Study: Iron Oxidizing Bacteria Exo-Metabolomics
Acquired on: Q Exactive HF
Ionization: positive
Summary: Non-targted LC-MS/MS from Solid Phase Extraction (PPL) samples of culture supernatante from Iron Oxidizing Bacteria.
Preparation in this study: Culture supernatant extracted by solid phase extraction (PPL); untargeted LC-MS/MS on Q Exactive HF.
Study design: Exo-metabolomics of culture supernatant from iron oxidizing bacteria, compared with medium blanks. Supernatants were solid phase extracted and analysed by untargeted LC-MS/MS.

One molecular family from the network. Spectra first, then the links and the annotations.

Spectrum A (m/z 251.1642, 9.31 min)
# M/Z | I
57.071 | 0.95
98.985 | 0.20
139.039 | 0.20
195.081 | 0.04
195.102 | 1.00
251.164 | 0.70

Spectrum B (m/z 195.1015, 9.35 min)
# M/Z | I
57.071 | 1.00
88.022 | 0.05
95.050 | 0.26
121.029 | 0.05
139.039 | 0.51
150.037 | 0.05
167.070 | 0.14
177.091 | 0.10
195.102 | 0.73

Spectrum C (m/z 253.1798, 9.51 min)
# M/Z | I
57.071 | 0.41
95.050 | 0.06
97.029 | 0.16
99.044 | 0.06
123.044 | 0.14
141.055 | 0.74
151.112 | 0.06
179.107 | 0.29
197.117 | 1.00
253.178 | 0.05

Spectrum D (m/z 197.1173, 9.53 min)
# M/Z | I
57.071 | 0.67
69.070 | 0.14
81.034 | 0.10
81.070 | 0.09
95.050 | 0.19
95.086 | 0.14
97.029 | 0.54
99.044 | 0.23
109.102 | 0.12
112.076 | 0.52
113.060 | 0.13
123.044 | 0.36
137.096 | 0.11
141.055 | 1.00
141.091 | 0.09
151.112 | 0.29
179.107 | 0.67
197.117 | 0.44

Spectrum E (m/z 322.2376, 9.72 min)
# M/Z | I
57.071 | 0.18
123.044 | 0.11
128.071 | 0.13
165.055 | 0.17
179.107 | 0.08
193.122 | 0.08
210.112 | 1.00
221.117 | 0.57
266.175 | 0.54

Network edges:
C = A +H2 (2.016)
A = B +C4H8 (56.063)
C = D +C4H8 (56.063)
E = C +C4H7N (69.058)

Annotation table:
A: Assigned ions: 195.102 C11H15O3+, 139.039 C7H7O3+, 57.071 C4H9+. [M+H]+ of 3,5-Di-Tert-Butyl-4-Hydroxybenzoic Acid (C15H22O3); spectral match. CC(C)(C)c1cc(C(=O)O)cc(C(C)(C)C)c1O. Compound class: Benzene and substituted derivatives.
C: Likely formula C15H24O3 ([M+H]+, ion C15H25O3+).
B: Assigned ions: 167.070 C9H11O3+, 139.039 C7H7O3+, 95.050 C6H7O+, 57.071 C4H9+. Ion formula C11H15O3+; adduct and structure open. Class: Benzene and substituted derivatives. Confidence 1.00.
D: Ion formula C11H17O3+; adduct and structure open.
E: Assigned ions: 266.175 C15H24NO3+, 221.117 C13H17O3+, 210.112 C11H16NO3+, 165.055 C9H9O3+, 128.071 C6H10NO2+, 57.071 C4H9+. Ion formula C19H32NO3+; adduct and structure open. Confidence 0.96.
